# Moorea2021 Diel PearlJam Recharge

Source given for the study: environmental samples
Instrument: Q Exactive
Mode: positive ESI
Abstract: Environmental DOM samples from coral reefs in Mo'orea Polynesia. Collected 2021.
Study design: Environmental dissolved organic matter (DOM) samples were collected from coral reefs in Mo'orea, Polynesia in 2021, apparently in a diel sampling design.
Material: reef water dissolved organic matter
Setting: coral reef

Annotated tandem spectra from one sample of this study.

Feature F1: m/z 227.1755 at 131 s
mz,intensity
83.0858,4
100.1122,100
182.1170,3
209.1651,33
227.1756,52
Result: Ion formula C12H23N2O2+; adduct and structure open.
Fragment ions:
  227.1756 precursor
  209.1651 C12H21N2O+ (H2O lost)
  100.1122 C6H14N+

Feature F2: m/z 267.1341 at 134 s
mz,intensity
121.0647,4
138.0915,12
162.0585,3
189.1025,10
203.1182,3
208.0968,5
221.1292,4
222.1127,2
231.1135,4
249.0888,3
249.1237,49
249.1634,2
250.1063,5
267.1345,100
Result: Ion C13H19N2O4+, likely [M+H]+ of C13H18N2O4; structure open.
Fragment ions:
  267.1345 precursor
  249.1237 C13H17N2O3+ (H2O lost)
  231.1135 C13H15N2O2+ (2 H2O lost)
  222.1127 C12H16NO3+ (CH3NO lost)
  221.1292 C12H17N2O2+ (CH2O2 lost)
  208.0968 C11H14NO3+ (C2H5NO lost)
  203.1182 C12H15N2O+ (CH2O2 + H2O lost)
  189.1025 C11H13N2O+ (C2H6O3 lost)
  138.0915 C8H12NO+
  121.0647 C8H9O+

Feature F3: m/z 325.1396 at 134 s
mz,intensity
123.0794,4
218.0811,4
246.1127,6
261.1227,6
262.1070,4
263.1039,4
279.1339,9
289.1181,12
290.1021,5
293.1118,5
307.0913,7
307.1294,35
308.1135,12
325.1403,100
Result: Ion formula C15H21N2O6+; adduct and structure open.
Fragment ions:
  325.1403 precursor
  308.1135 C15H18NO6+ (NH3 lost)
  307.1294 C15H19N2O5+ (H2O lost)
  290.1021 C15H16NO5+ (H2O + NH3 lost)
  289.1181 C15H17N2O4+ (2 H2O lost)
  279.1339 C14H19N2O4+ (CH2O2 lost)
  263.1039 C13H15N2O4+ (C2H6O2 lost)
  262.1070 C14H16NO4+ (CH5NO2 lost)
  246.1127 C14H16NO3+ (CH5NO3 lost)
  218.0811 C12H12NO3+

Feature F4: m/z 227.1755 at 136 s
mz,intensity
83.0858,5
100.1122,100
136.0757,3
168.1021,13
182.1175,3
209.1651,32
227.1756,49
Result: Ion formula C12H23N2O2+; adduct and structure open.
Fragment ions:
  227.1756 precursor
  209.1651 C12H21N2O+ (H2O lost)
  168.1021 C9H14NO2+ (C3H9N lost)
  100.1122 C6H14N+
  83.0858 C6H11+

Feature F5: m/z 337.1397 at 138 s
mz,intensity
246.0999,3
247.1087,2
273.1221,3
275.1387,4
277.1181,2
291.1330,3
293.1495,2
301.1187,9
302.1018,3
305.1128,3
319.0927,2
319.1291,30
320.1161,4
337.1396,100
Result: Ion C16H21N2O6+, likely [M+H]+ of C16H20N2O6; structure open.
Fragment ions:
  337.1396 precursor
  319.1291 C16H19N2O5+ (H2O lost)
  305.1128 C15H17N2O5+ (CH4O lost)
  302.1018 C16H16NO5+ (H2O + NH3 lost)
  301.1187 C16H17N2O4+ (2 H2O lost)
  293.1495 C15H21N2O4+ (CO2 lost)
  277.1181 C14H17N2O4+ (C2H4O2 lost)
  275.1387 C15H19N2O3+ (CH2O3 lost)
  247.1087 C13H15N2O3+ (C3H6O3 lost)

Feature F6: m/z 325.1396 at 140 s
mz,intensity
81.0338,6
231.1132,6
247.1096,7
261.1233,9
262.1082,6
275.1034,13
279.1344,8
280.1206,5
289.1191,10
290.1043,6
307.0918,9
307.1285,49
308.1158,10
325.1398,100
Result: Ion C15H21N2O6+, likely [M+H]+ of C15H20N2O6; structure open.
Fragment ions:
  325.1398 precursor
  307.1285 C15H19N2O5+ (H2O lost)
  289.1191 C15H17N2O4+ (2 H2O lost)
  279.1344 C14H19N2O4+ (CH2O2 lost)
  275.1034 C14H15N2O4+ (CH6O2 lost)
  262.1082 C14H16NO4+ (CH5NO2 lost)
  261.1233 C14H17N2O3+ (CH2O2 + H2O lost)
  231.1132 C13H15N2O2+ (C2H6O4 lost)
  81.0338 C5H5O+

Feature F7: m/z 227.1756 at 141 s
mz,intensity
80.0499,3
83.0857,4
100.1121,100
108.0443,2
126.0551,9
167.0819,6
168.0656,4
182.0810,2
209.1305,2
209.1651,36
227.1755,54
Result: Ion formula C12H23N2O2+; adduct and structure open.
Fragment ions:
  227.1755 precursor
  209.1651 C12H21N2O+ (H2O lost)
  126.0551 C6H8NO2+
  100.1121 C6H14N+

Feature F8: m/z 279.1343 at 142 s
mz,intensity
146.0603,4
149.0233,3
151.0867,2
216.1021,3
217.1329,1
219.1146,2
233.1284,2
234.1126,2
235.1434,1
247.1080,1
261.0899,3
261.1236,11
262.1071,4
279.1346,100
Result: Ion formula C14H19N2O4+; adduct and structure open.
Fragment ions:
  279.1346 precursor
  262.1071 C14H16NO4+ (NH3 lost)
  261.1236 C14H17N2O3+ (H2O lost)
  247.1080 C13H15N2O3+ (CH4O lost)
  235.1434 C13H19N2O2+ (CO2 lost)
  234.1126 C13H16NO3+ (CH3NO lost)
  233.1284 C13H17N2O2+ (CH2O2 lost)
  217.1329 C13H17N2O+ (CH2O3 lost)
  216.1021 C13H14NO2+ (CH5NO2 lost)
  151.0867 C8H11N2O+
  149.0233 C8H5O3+
  146.0603 C9H8NO+

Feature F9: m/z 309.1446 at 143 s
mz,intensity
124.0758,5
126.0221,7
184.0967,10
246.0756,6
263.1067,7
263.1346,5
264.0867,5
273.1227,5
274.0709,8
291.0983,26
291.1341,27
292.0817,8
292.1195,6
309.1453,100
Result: Ion formula C15H21N2O5+; adduct and structure open.
Fragment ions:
  309.1453 precursor
  291.1341 C15H19N2O4+ (H2O lost)
  264.0867 C13H14NO5+ (C2H7N lost)
  246.0756 C13H12NO4+ (C2H9NO lost)
  184.0967 C9H14NO3+
  124.0758 C7H10NO+

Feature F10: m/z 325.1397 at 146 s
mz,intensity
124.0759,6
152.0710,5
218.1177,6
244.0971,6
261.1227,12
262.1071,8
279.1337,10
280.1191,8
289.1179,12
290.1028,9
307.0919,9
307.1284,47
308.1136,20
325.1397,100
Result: Ion formula C15H21N2O6+; adduct and structure open.
Fragment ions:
  325.1397 precursor
  308.1136 C15H18NO6+ (NH3 lost)
  307.1284 C15H19N2O5+ (H2O lost)
  290.1028 C15H16NO5+ (H2O + NH3 lost)
  289.1179 C15H17N2O4+ (2 H2O lost)
  280.1191 C14H18NO5+ (CH3NO lost)
  279.1337 C14H19N2O4+ (CH2O2 lost)
  262.1071 C14H16NO4+ (CH5NO2 lost)
  244.0971 C14H14NO3+ (CH7NO3 lost)
  218.1177 C13H16NO2+
  152.0710 C8H10NO2+
  124.0759 C7H10NO+

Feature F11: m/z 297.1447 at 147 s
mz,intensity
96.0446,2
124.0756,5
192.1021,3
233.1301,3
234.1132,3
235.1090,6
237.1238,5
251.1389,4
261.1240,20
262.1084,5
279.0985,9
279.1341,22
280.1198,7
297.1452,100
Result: Ion formula C14H21N2O5+; adduct and structure open.
Fragment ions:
  297.1452 precursor
  279.1341 C14H19N2O4+ (H2O lost)
  262.1084 C14H16NO4+ (H2O + NH3 lost)
  261.1240 C14H17N2O3+ (2 H2O lost)
  251.1389 C13H19N2O3+ (CH2O2 lost)
  237.1238 C12H17N2O3+ (C2H4O2 lost)
  234.1132 C13H16NO3+ (CH5NO2 lost)
  192.1021 C11H14NO2+
  124.0756 C7H10NO+
  96.0446 C5H6NO+

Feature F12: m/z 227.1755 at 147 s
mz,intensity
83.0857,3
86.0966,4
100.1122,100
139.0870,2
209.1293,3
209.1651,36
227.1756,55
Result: Ion formula C12H23N2O2+; adduct and structure open.
Fragment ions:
  227.1756 precursor
  209.1651 C12H21N2O+ (H2O lost)
  100.1122 C6H14N+
  86.0966 C5H12N+

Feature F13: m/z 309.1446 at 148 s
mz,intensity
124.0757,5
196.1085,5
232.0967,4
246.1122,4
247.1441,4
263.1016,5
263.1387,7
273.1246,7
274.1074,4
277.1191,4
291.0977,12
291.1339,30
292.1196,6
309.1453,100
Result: Ion formula C15H21N2O5+; adduct and structure open.
Fragment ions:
  309.1453 precursor
  291.1339 C15H19N2O4+ (H2O lost)
  277.1191 C14H17N2O4+ (CH4O lost)
  274.1074 C15H16NO4+ (H2O + NH3 lost)
  273.1246 C15H17N2O3+ (2 H2O lost)
  263.1387 C14H19N2O3+ (CH2O2 lost)
  247.1441 C14H19N2O2+ (CH2O3 lost)
  246.1122 C14H16NO3+ (CH5NO2 lost)
  232.0967 C13H14NO3+ (C2H7NO2 lost)
  124.0757 C7H10NO+

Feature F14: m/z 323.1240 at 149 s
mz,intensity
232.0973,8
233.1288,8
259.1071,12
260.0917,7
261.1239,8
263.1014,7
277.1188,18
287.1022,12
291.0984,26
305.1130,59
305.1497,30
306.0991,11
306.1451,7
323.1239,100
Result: Ion formula C15H19N2O6+; adduct and structure open.
Fragment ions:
  323.1239 precursor
  305.1130 C15H17N2O5+ (H2O lost)
  291.0984 C14H15N2O5+ (CH4O lost)
  287.1022 C15H15N2O4+ (2 H2O lost)
  277.1188 C14H17N2O4+ (CH2O2 lost)
  261.1239 C14H17N2O3+ (CH2O3 lost)
  260.0917 C14H14NO4+ (CH5NO2 lost)
  259.1071 C14H15N2O3+ (CH2O2 + H2O lost)
  233.1288 C13H17N2O2+ (C2H2O4 lost)
  232.0973 C13H14NO3+ (C2H5NO3 lost)

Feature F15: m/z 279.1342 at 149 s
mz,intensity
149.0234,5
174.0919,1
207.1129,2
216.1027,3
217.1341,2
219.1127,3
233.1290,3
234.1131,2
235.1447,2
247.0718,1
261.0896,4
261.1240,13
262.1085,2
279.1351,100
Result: Ion formula C14H19N2O4+; adduct and structure open.
Fragment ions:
  279.1351 precursor
  262.1085 C14H16NO4+ (NH3 lost)
  261.1240 C14H17N2O3+ (H2O lost)
  235.1447 C13H19N2O2+ (CO2 lost)
  234.1131 C13H16NO3+ (CH3NO lost)
  233.1290 C13H17N2O2+ (CH2O2 lost)
  219.1127 C12H15N2O2+ (C2H4O2 lost)
  217.1341 C13H17N2O+ (CH2O3 lost)
  216.1027 C13H14NO2+ (CH5NO2 lost)
  207.1129 C11H15N2O2+ (C3H4O2 lost)
  174.0919 C11H12NO+
  149.0234 C8H5O3+

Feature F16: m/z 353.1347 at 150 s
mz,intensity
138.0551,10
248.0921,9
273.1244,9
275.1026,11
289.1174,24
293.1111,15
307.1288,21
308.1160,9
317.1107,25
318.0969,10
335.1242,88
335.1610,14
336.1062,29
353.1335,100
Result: Ion formula C16H21N2O7+; adduct and structure open.
Fragment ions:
  353.1335 precursor
  335.1242 C16H19N2O6+ (H2O lost)
  318.0969 C16H16NO6+ (H2O + NH3 lost)
  307.1288 C15H19N2O5+ (CH2O2 lost)
  275.1026 C14H15N2O4+ (C2H6O3 lost)
  273.1244 C15H17N2O3+ (CH4O4 lost)
  248.0921 C13H14NO4+
  138.0551 C7H8NO2+

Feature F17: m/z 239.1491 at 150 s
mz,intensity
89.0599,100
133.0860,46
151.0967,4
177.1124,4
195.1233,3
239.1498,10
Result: Ion formula C10H23O6+; adduct and structure open. Likely class: Organooxygen compounds.
Fragment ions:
  239.1498 precursor
  177.1124 C8H17O4+ (C2H6O2 lost)
  133.0860 C6H13O3+
  89.0599 C4H9O2+

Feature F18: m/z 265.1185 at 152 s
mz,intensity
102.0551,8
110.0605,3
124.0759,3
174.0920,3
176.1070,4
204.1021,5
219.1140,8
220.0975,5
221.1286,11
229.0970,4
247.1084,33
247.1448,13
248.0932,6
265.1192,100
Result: Ion formula C13H17N2O4+; adduct and structure open.
Fragment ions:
  265.1192 precursor
  247.1084 C13H15N2O3+ (H2O lost)
  229.0970 C13H13N2O2+ (2 H2O lost)
  221.1286 C12H17N2O2+ (CO2 lost)
  220.0975 C12H14NO3+ (CH3NO lost)
  219.1140 C12H15N2O2+ (CH2O2 lost)
  204.1021 C12H14NO2+ (CH3NO2 lost)
  176.1070 C11H14NO+ (C2H3NO3 lost)
  174.0920 C11H12NO+ (C2H5NO3 lost)
  124.0759 C7H10NO+
  110.0605 C6H8NO+
  102.0551 C4H8NO2+

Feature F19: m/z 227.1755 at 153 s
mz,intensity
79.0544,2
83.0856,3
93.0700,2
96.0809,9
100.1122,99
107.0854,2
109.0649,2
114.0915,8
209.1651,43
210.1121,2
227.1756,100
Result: Ion formula C12H23N2O2+; adduct and structure open.
Fragment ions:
  227.1756 precursor
  209.1651 C12H21N2O+ (H2O lost)
  114.0915 C6H12NO+
  100.1122 C6H14N+
  96.0809 C6H10N+

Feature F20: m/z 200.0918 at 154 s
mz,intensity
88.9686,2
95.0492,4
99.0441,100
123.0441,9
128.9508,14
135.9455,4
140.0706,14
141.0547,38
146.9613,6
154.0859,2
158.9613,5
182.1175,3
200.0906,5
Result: Ion formula C9H14NO4+; adduct and structure open.
Fragment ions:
  200.0906 precursor
  141.0547 C7H9O3+ (C2H5NO lost)
  140.0706 C7H10NO2+ (C2H4O2 lost)
  123.0441 C7H7O2+ (C2H7NO2 lost)
  99.0441 C5H7O2+

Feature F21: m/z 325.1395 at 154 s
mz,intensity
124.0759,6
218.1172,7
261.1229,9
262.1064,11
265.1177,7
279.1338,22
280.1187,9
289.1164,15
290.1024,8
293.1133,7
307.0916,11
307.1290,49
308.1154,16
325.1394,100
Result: Ion formula C15H21N2O6+; adduct and structure open.
Fragment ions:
  325.1394 precursor
  307.1290 C15H19N2O5+ (H2O lost)
  293.1133 C14H17N2O5+ (CH4O lost)
  290.1024 C15H16NO5+ (H2O + NH3 lost)
  280.1187 C14H18NO5+ (CH3NO lost)
  279.1338 C14H19N2O4+ (CH2O2 lost)
  265.1177 C13H17N2O4+ (C2H4O2 lost)
  261.1229 C14H17N2O3+ (CH2O2 + H2O lost)
  218.1172 C13H16NO2+
  124.0759 C7H10NO+

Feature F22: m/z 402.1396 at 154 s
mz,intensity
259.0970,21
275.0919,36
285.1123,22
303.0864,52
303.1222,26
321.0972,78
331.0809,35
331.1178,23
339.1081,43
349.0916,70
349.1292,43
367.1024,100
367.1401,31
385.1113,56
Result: Ion C17H24NO10+, likely [M+NH4]+ of C17H20O10; structure open.
Fragment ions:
  367.1024 C17H19O9+ (H2O + NH3 lost)
  349.0916 C17H17O8+ (2 H2O + NH3 lost)
  339.1081 C16H19O8+ (CH5NO2 lost)
  331.0809 C17H15O7+ (H9NO3 lost)
  321.0972 C16H17O7+ (CH7NO3 lost)
  303.0864 C16H15O6+ (CH9NO4 lost)
  275.0919 C15H15O5+
  259.0970 C15H15O4+

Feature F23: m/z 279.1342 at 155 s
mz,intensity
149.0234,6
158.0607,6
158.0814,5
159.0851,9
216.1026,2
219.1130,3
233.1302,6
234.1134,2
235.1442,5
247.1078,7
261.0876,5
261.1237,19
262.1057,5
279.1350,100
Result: Ion formula C14H19N2O4+; adduct and structure open.
Fragment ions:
  279.1350 precursor
  261.1237 C14H17N2O3+ (H2O lost)
  247.1078 C13H15N2O3+ (CH4O lost)
  235.1442 C13H19N2O2+ (CO2 lost)
  234.1134 C13H16NO3+ (CH3NO lost)
  219.1130 C12H15N2O2+ (C2H4O2 lost)
  216.1026 C13H14NO2+ (CH5NO2 lost)
  158.0814 C7H12NO3+
  158.0607 C10H8NO+
  149.0234 C8H5O3+

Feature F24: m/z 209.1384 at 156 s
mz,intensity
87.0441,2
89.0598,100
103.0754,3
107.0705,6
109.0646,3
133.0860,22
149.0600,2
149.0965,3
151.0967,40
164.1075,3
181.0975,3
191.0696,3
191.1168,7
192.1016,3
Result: Ion C9H21O5+, likely [M+H]+ of C9H20O5; structure open. Likely class: Organooxygen compounds.
Fragment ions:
  151.0967 C6H15O4+ (C3H6O lost)
  133.0860 C6H13O3+ (C3H8O2 lost)
  107.0705 C4H11O3+
  89.0598 C4H9O2+

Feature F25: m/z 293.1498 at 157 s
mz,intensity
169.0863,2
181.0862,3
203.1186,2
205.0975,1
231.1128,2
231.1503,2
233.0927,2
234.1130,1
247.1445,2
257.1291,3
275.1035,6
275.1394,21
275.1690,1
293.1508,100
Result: Ion formula C15H21N2O4+; adduct and structure open.
Fragment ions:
  293.1508 precursor
  275.1394 C15H19N2O3+ (H2O lost)
  257.1291 C15H17N2O2+ (2 H2O lost)
  247.1445 C14H19N2O2+ (CH2O2 lost)
  234.1130 C13H16NO3+ (C2H5NO lost)
  233.0927 C12H13N2O3+ (C3H8O lost)
  231.1503 C14H19N2O+ (CH2O3 lost)
  231.1128 C13H15N2O2+ (C2H6O2 lost)
  205.0975 C11H13N2O2+ (C4H8O2 lost)
  203.1186 C12H15N2O+ (C3H6O3 lost)
  181.0862 C10H13O3+
  169.0863 C9H13O3+
Candidates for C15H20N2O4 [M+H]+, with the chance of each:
  0.15 Fusarochromanone, CC1(C)CC(=O)c2c(ccc(C(=O)CC(N)CO)c2N)O1
  0.03 CC(O)C1C(=O)N2C(C(=O)O)=C(C=CC3CCCN3)CC12
  0.82 something else

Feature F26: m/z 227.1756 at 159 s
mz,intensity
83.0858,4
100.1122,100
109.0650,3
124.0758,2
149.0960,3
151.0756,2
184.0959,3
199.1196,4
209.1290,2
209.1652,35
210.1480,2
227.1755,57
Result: Ion formula C12H23N2O2+; adduct and structure open.
Fragment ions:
  227.1755 precursor
  209.1652 C12H21N2O+ (H2O lost)
  100.1122 C6H14N+
  83.0858 C6H11+

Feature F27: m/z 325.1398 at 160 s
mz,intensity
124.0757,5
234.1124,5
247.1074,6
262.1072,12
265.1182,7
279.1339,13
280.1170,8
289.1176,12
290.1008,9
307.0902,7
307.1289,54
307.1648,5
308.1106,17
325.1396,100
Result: Ion formula C15H21N2O6+; adduct and structure open.
Fragment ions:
  325.1396 precursor
  307.1289 C15H19N2O5+ (H2O lost)
  279.1339 C14H19N2O4+ (CH2O2 lost)
  265.1182 C13H17N2O4+ (C2H4O2 lost)
  262.1072 C14H16NO4+ (CH5NO2 lost)
  247.1074 C13H15N2O3+ (C2H6O3 lost)
  234.1124 C13H16NO3+ (C2H5NO3 lost)
  124.0757 C7H10NO+

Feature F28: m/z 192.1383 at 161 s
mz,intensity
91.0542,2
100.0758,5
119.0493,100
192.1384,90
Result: Ion formula C12H18NO+; adduct and structure open. Likely class: Benzene and substituted derivatives.
Fragment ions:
  192.1384 precursor
  119.0493 C8H7O+ (C4H11N lost)
  100.0758 C5H10NO+ (C7H8 lost)

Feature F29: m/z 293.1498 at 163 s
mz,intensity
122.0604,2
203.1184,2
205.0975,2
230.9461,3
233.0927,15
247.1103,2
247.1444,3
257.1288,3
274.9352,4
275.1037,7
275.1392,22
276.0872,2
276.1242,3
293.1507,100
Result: Ion formula C15H21N2O4+; adduct and structure open. Possibly formed in the source.
Fragment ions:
  293.1507 precursor
  276.1242 C15H18NO4+ (NH3 lost)
  275.1392 C15H19N2O3+ (H2O lost)
  257.1288 C15H17N2O2+ (2 H2O lost)
  247.1444 C14H19N2O2+ (CH2O2 lost)
  233.0927 C12H13N2O3+ (C3H8O lost)
  205.0975 C11H13N2O2+ (C4H8O2 lost)
  203.1184 C12H15N2O+ (C3H6O3 lost)
  122.0604 C7H8NO+

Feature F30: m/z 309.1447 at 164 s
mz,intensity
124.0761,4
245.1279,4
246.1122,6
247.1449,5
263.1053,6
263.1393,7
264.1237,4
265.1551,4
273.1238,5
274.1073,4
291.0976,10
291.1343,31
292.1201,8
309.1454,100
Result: Ion formula C15H21N2O5+; adduct and structure open.
Fragment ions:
  309.1454 precursor
  291.1343 C15H19N2O4+ (H2O lost)
  274.1073 C15H16NO4+ (H2O + NH3 lost)
  273.1238 C15H17N2O3+ (2 H2O lost)
  265.1551 C14H21N2O3+ (CO2 lost)
  264.1237 C14H18NO4+ (CH3NO lost)
  263.1393 C14H19N2O3+ (CH2O2 lost)
  247.1449 C14H19N2O2+ (CH2O3 lost)
  246.1122 C14H16NO3+ (CH5NO2 lost)
  245.1279 C14H17N2O2+ (CH2O2 + H2O lost)
  124.0761 C7H10NO+

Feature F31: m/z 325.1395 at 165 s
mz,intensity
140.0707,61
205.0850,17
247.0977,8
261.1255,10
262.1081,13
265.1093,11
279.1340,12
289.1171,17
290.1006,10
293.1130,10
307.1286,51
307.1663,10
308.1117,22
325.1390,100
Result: Ion formula C15H21N2O6+; adduct and structure open.
Fragment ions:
  325.1390 precursor
  307.1286 C15H19N2O5+ (H2O lost)
  293.1130 C14H17N2O5+ (CH4O lost)
  279.1340 C14H19N2O4+ (CH2O2 lost)
  262.1081 C14H16NO4+ (CH5NO2 lost)
  247.0977 C14H15O4+ (CH6N2O2 lost)
  140.0707 C7H10NO2+

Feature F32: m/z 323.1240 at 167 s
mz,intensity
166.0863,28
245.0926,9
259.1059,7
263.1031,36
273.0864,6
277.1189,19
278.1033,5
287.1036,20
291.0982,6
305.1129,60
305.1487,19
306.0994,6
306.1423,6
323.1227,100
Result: Ion formula C15H19N2O6+; adduct and structure open.
Fragment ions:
  323.1227 precursor
  305.1129 C15H17N2O5+ (H2O lost)
  291.0982 C14H15N2O5+ (CH4O lost)
  287.1036 C15H15N2O4+ (2 H2O lost)
  278.1033 C14H16NO5+ (CH3NO lost)
  277.1189 C14H17N2O4+ (CH2O2 lost)
  273.0864 C14H13N2O4+ (CH6O2 lost)
  263.1031 C13H15N2O4+ (C2H4O2 lost)
  259.1059 C11H17NO6+•
  245.0926 C13H13N2O3+ (C2H6O3 lost)
  166.0863 C9H12NO2+

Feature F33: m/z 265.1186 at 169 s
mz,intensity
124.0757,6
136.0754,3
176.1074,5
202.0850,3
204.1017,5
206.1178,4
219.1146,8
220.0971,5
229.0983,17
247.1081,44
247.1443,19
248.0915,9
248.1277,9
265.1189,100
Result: Ion formula C13H17N2O4+; adduct and structure open.
Fragment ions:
  265.1189 precursor
  248.0915 C13H14NO4+ (NH3 lost)
  247.1081 C13H15N2O3+ (H2O lost)
  229.0983 C13H13N2O2+ (2 H2O lost)
  220.0971 C12H14NO3+ (CH3NO lost)
  206.1178 C12H16NO2+ (CHNO2 lost)
  204.1017 C12H14NO2+ (CH3NO2 lost)
  176.1074 C11H14NO+ (C2H3NO3 lost)
  136.0754 C8H10NO+
  124.0757 C7H10NO+
